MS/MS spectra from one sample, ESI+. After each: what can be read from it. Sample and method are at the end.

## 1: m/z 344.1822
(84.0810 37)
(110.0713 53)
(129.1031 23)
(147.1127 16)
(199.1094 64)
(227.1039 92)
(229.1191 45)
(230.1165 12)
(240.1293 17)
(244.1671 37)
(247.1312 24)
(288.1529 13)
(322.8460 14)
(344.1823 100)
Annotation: Ion C15H26N3O6+, likely [M+H]+ of C15H25N3O6; structure open. Confidence 0.93. tR 0.6 min.
Annotated peaks: 344.1823 = precursor; 247.1312 = C13H17N3O2+•; 230.1165 = C14H16NO2+; 229.1191 = C10H17N2O4+; 227.1039 = C10H15N2O4+; 199.1094 = C12H13N3+•; 147.1127 = C6H15N2O2+; 129.1031 = C6H13N2O+; 110.0713 = C5H8N3+; 84.0810 = C5H10N+

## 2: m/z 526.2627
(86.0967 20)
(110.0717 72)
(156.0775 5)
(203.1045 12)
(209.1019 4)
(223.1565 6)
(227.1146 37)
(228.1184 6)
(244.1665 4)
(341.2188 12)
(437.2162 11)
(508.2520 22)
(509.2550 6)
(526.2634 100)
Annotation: Ion C22H36N7O8+, likely [M+H]+ of C22H35N7O8; structure open. Class: Polypeptides. Confidence 0.96. tR 0.7 min.
Annotated peaks: 526.2634 = precursor; 508.2520 = C22H34N7O7+; 437.2162 = C19H29N6O6+; 244.1665 = C11H22N3O3+; 227.1146 = C9H15N4O3+; 223.1565 = C11H19N4O+; 209.1019 = C8H17O6+; 203.1045 = C9H11N6+; 156.0775 = C6H10N3O2+; 110.0717 = C5H8N3+; 86.0967 = C5H12N+
Chance of each structure for C22H35N7O8 [M+H]+: CCC(C)C(NC(=O)CNC(=O)C(N)CCC(=O)O)C(=O)NC(Cc1cnc[nH]1)C(=O)NC(C)C(=O)O (in silico) 14%; CC(C)CC(NC(=O)CNC(=O)C(N)CCC(=O)O)C(=O)NC(Cc1cnc[nH]1)C(=O)NC(C)C(=O)O 8%; something else 78%

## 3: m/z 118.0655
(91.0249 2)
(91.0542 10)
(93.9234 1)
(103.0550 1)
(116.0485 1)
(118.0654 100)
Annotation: Composition C8H8N+; not identified further. Confidence 1.00. tR 0.9 min.
Annotated peaks: 118.0654 = precursor; 91.0542 = C7H7+

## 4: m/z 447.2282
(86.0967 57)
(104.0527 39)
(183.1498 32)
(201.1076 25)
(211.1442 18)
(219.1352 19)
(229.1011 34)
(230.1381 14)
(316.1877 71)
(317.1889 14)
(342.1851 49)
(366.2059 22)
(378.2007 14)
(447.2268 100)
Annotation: Ion C19H35N4O6S+, likely [M+H]+ of C19H34N4O6S; structure open. Confidence 0.95. tR 2.2 min.
Annotated peaks: 447.2268 = precursor; 378.2007 = C19H28N3O5+; 366.2059 = C15H32N3O5S+; 342.1851 = C16H28N3O3S+; 316.1877 = C14H26N3O5+; 230.1381 = C11H20NO4+; 219.1352 = C9H19N2O4+; 211.1442 = C11H19N2O2+; 183.1498 = C10H19N2O+; 104.0527 = C4H10NS+; 86.0967 = C5H12N+
Chance of each structure for C19H34N4O6S [M+H]+: CSCCC(N)C(=O)N1CCCC1C(=O)NC(CC(C)C)C(=O)NC(CO)C(=O)O (in silico) 8%; CCC(C)C(NC(=O)C1CCCN1C(=O)C(N)CCSC)C(=O)NC(CO)C(=O)O (in silico) 7%; something else 85%

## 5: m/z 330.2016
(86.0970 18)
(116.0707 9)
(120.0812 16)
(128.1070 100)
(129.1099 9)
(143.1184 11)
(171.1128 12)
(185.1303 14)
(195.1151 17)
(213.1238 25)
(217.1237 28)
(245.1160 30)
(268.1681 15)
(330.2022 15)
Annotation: Ion C15H28N3O5+, likely [M+H]+ of C15H27N3O5; structure open. Confidence 0.95. tR 2.5 min.
Annotated peaks: 330.2022 = precursor; 217.1237 = C14H17O2+; 213.1238 = C10H17N2O3+; 171.1128 = C8H15N2O2+; 143.1184 = C7H15N2O+; 128.1070 = C7H14NO+; 120.0812 = C8H10N+; 116.0707 = C5H10NO2+; 86.0970 = C5H12N+

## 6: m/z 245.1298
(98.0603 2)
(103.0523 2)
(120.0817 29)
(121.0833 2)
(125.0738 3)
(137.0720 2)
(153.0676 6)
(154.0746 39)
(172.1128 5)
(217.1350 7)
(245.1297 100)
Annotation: Composition C14H17N2O2+; not identified further. Class: Carboxylic acids and derivatives. Confidence 1.00. tR 2.6 min.
Annotated peaks: 245.1297 = precursor; 217.1350 = C13H17N2O+; 172.1128 = C12H14N+; 154.0746 = C7H10N2O2+•; 137.0720 = C7H9N2O+; 120.0817 = C8H10N+; 98.0603 = C5H8NO+

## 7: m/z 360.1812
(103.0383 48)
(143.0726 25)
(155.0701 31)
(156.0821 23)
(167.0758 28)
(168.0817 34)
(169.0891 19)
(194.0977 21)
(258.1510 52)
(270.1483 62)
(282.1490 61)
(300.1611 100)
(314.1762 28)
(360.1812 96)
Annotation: Ion C20H26NO5+, likely [M+H]+ of C20H25NO5; structure open. Confidence 0.93. tR 3.2 min.
Annotated peaks: 314.1762 = C19H24NO3+; 300.1611 = C18H22NO3+; 282.1490 = C18H20NO2+; 270.1483 = C17H20NO2+; 194.0977 = C14H12N+; 169.0891 = C12H11N+•; 168.0817 = C12H10N+; 155.0701 = C8H11O3+; 143.0726 = C10H9N+•; 103.0383 = C4H7O3+

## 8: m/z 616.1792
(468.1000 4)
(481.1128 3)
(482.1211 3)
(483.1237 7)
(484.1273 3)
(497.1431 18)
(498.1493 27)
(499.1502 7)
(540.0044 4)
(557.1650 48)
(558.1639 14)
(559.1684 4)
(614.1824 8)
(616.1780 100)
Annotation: Not annotated. tR 4.0 min.

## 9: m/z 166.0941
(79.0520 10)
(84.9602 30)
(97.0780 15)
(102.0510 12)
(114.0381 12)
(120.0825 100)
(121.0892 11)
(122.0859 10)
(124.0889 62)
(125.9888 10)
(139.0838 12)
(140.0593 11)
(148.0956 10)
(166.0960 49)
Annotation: Unknown. tR 4.4 min.

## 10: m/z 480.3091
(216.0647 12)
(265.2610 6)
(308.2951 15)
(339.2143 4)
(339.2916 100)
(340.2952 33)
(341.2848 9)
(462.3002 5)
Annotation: Lipid: LPE 18:1 (C23H46NO7P, [M+H]+). The chain is known only by its carbons and double bonds. tR 4.9 min.
Annotated peaks: 462.3002 = C23H45NO6P+; 339.2916 = C21H39O3+; 308.2951 = C20H38NO+

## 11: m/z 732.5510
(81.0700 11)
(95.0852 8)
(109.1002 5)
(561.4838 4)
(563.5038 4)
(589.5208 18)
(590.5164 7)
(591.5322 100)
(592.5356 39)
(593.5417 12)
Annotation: Composition C40H79NO8P+; not identified further. Class: Glycerophospholipids. Confidence 1.00. tR 7.4 min.
Annotated peaks: 591.5322 = C38H71O4+; 590.5164 = C37H68NO4+; 589.5208 = C38H69O4+; 563.5038 = C36H67O4+; 109.1002 = C8H13+; 95.0852 = C7H11+; 81.0700 = C6H9+

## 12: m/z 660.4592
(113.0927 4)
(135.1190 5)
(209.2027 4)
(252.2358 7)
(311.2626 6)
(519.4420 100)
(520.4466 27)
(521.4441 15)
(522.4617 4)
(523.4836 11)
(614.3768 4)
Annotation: phosphatidylethanolamine; PE 30:2; C35H66NO8P; [M+H]+. Sum composition; the individual chains are not resolved. tR 7.8 min.
Annotated peaks: 519.4420 = C33H59O4+

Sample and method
Source: Escherichia coli
Acquired on: maXis 4G
Preparation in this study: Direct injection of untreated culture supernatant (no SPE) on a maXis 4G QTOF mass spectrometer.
Sample metadata: method: direct injection, maXis 4G; material: culture supernatant; extract: untreated, no SPE; setting: American Gut bloom isolates
Data set: AMG Bloom Attack untreated supernatant
